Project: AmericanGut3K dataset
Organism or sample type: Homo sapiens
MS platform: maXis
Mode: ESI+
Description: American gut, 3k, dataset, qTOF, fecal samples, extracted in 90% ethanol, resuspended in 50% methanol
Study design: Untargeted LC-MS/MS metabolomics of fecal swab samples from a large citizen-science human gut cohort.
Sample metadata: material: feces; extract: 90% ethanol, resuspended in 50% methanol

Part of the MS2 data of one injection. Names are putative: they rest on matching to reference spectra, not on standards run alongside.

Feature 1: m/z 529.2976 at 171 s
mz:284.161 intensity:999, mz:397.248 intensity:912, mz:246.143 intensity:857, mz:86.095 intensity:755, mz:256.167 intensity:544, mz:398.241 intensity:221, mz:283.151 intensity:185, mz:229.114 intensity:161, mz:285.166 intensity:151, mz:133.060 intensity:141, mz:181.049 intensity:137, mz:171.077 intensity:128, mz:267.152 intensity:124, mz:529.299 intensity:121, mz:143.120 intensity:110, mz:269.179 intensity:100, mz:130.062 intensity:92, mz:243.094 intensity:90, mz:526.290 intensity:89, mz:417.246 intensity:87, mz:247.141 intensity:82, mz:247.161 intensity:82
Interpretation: Likely formula C23H40N6O8 ([M+H]+, ion C23H41N6O8+).
Annotated peaks: m/z 529.299 precursor; m/z 284.161 C13H22N3O4+; m/z 229.114 C5H17N4O6+; m/z 181.049 C9H9O4+; m/z 133.060 C4H9N2O3+

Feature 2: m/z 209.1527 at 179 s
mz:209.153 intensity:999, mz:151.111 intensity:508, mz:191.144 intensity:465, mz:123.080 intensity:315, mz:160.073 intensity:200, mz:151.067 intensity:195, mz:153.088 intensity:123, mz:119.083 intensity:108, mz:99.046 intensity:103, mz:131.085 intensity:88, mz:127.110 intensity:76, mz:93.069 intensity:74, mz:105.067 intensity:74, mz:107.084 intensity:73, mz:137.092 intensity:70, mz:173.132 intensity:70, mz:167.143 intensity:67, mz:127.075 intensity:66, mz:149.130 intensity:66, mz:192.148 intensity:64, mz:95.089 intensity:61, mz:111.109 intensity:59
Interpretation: Composition C13H21O2+; not identified further.
Annotated peaks: m/z 209.153 precursor; m/z 191.144 C13H19O+; m/z 173.132 C13H17+; m/z 167.143 C11H19O+; m/z 151.111 C10H15O+; m/z 131.085 C10H11+; m/z 127.110 C8H15O+; m/z 127.075 C7H11O2+; m/z 123.080 C8H11O+; m/z 107.084 C8H11+; m/z 93.069 C7H9+
Candidates for C13H20O2 [M+H]+, with the chance of each: CC(=O)C=CC12OC1(C)CCCC2(C)C (0.24); hydroxy-beta-ionone, CC(=O)C=CC1=C(C)CC(O)CC1(C)C (0.06); Nectriatone C, CC(=O)C=CC1(C)C(C)CCC(=O)C1C (0.04); something else (0.66)

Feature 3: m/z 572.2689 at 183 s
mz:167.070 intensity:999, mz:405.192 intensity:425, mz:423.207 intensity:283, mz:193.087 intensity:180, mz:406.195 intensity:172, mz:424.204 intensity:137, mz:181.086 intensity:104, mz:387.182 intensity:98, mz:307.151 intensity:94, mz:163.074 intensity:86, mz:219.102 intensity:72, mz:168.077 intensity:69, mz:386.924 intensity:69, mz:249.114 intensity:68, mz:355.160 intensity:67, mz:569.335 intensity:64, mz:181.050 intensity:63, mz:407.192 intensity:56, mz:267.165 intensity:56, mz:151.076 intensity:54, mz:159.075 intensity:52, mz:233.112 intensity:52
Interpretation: Composition C27H42NO12+; not identified further. Class: Lignan glycosides.
Annotated peaks: m/z 405.192 C22H29O7+; m/z 355.160 C14H27O10+; m/z 219.102 C13H15O3+; m/z 193.087 C11H13O3+; m/z 181.086 C10H13O3+; m/z 167.070 C9H11O3+; m/z 163.074 C10H11O2+

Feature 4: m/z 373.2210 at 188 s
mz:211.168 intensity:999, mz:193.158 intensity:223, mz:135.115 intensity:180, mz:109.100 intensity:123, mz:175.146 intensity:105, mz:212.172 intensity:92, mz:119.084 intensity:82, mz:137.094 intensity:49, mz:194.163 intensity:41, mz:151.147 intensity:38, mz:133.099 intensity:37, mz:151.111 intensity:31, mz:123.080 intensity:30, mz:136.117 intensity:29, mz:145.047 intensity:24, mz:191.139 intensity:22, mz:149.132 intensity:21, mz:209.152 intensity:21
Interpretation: [M+H]+, C19H32O7, CC1=CC(=O)CC(C)(C)C1CCC(C)OC1OC(CO)C(O)C(O)C1O, 3,5,5-Trimethyl-4-[3-(beta-D-glucopyranosyloxy)butyl]-2-cyclohexene-1-one [level 2] Isomers are not excluded. Belongs to Fatty Acyls.
Annotated peaks: m/z 211.168 C13H23O2+; m/z 193.158 C13H21O+; m/z 151.147 C11H19+; m/z 151.111 C10H15O+; m/z 149.132 C11H17+; m/z 123.080 C8H11O+

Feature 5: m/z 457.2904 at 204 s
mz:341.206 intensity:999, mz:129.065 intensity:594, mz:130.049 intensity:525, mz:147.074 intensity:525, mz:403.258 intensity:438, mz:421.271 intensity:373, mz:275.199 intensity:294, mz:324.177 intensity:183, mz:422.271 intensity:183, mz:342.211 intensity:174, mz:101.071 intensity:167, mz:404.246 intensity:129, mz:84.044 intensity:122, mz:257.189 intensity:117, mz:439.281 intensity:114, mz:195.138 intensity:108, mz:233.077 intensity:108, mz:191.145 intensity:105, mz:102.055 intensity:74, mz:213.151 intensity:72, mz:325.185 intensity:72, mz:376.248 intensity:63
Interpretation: Likely formula C23H40N2O7 ([M+H]+, ion C23H41N2O7+). Class: Carboxylic acids and derivatives.
Annotated peaks: m/z 439.281 C23H39N2O6+; m/z 421.271 C23H37N2O5+; m/z 403.258 C23H35N2O4+; m/z 376.248 C22H34NO4+; m/z 341.206 C17H29N2O5+; m/z 275.199 C18H27O2+; m/z 233.077 C8H13N2O6+; m/z 195.138 C12H19O2+; m/z 130.049 C5H8NO3+; m/z 129.065 C5H9N2O2+; m/z 102.055 C4H8NO2+; m/z 101.071 C4H9N2O+; m/z 84.044 C4H6NO+

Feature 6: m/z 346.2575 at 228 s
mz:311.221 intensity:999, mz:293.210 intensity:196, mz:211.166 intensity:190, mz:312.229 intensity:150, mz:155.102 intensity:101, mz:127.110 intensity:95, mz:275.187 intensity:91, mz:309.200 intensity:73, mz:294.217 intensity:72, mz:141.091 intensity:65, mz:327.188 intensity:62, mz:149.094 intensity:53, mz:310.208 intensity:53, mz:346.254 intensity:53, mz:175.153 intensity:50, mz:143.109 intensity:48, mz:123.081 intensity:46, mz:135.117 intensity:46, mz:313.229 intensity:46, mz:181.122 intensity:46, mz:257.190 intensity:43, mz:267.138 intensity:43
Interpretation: Likely formula C18H32O5 ([M+NH4]+, ion C18H36NO5+).
Annotated peaks: m/z 346.254 precursor; m/z 311.221 C18H31O4+; m/z 293.210 C18H29O3+; m/z 257.190 C18H25O+; m/z 181.122 C11H17O2+; m/z 141.091 C8H13O2+; m/z 135.117 C10H15+; m/z 123.081 C8H11O+

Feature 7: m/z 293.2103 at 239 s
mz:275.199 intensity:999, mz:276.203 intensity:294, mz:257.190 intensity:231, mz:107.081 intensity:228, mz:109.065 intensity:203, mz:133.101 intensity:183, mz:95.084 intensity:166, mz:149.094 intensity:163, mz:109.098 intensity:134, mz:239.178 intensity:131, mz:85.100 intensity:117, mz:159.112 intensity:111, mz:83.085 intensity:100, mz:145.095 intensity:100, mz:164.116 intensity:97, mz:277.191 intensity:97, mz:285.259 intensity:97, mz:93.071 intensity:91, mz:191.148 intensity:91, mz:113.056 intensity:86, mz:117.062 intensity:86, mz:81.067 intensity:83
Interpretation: Composition C18H29O3+; not identified further.
Annotated peaks: m/z 275.199 C18H27O2+; m/z 257.190 C18H25O+; m/z 239.178 C18H23+; m/z 133.101 C10H13+; m/z 109.065 C7H9O+; m/z 85.100 C6H13+; m/z 83.085 C6H11+

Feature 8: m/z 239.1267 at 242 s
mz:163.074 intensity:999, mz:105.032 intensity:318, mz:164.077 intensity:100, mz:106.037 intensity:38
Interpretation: Likely formula C13H18O4 ([M+H]+, ion C13H19O4+). Class: Benzene and substituted derivatives.
Annotated peaks: m/z 163.074 C10H11O2+; m/z 105.032 C7H5O+
Candidates for C13H18O4 [M+H]+, with the chance of each: 1-(2-hydroxypropoxy)propan-2-yl benzoate, CC(O)COCC(C)OC(=O)c1ccccc1 (0.30); 3-(3-hydroxypropoxy)propyl benzoate, O=C(OCCCOCCCO)c1ccccc1 (0.12); 2-(2-hydroxypropoxy)propyl benzoate, CC(O)COC(C)COC(=O)c1ccccc1 (0.06); 1-(1-hydroxypropan-2-yloxy)propan-2-yl benzoate, CC(CO)OCC(C)OC(=O)c1ccccc1 (0.06); 2-(1-hydroxypropan-2-yloxy)propyl benzoate, CC(CO)OC(C)COC(=O)c1ccccc1 (0.03); something else (0.43)

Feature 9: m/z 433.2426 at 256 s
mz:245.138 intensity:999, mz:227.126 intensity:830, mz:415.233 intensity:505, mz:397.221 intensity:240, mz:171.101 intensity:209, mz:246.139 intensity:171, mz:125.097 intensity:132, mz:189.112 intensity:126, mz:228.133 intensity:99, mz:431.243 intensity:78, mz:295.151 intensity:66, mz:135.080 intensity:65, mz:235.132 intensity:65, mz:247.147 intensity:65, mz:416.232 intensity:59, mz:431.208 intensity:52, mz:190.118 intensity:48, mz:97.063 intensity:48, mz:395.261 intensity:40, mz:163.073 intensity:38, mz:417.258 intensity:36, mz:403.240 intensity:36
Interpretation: Tentative composition C21H37O9+.
Annotated peaks: m/z 415.233 C21H35O8+; m/z 397.221 C21H33O7+; m/z 245.138 C12H21O5+; m/z 235.132 C14H19O3+; m/z 227.126 C12H19O4+; m/z 189.112 C9H17O4+; m/z 171.101 C9H15O3+; m/z 135.080 C9H11O+

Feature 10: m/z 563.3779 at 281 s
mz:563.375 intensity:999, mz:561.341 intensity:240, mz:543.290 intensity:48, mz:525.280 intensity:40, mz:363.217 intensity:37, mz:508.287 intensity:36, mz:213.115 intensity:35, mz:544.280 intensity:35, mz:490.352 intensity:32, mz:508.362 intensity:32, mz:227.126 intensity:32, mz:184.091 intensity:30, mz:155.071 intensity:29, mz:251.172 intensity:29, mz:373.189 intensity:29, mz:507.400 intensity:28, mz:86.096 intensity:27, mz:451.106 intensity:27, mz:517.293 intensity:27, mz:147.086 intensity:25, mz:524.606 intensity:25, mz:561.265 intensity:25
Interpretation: Unassigned.

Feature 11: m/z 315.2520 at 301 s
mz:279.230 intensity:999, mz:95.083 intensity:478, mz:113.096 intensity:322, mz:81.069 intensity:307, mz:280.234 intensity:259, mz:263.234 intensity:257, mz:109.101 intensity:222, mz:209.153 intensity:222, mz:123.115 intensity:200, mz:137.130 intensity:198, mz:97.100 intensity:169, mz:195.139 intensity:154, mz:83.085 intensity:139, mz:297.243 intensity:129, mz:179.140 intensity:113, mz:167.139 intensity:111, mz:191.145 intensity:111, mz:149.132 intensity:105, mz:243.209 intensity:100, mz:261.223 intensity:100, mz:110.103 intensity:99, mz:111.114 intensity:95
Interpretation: Composition C18H35O4+; not identified further.
Annotated peaks: m/z 297.243 C18H33O3+; m/z 279.230 C18H31O2+; m/z 243.209 C18H27+; m/z 149.132 C11H17+; m/z 113.096 C7H13O+; m/z 109.101 C8H13+; m/z 97.100 C7H13+; m/z 83.085 C6H11+; m/z 81.069 C6H9+

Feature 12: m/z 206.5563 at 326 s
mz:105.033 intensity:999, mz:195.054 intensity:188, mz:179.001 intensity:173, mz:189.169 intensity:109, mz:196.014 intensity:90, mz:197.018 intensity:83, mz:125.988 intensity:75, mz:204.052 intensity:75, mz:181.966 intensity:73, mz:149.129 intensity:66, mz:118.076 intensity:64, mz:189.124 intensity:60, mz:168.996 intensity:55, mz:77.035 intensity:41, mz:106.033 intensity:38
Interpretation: Not annotated.
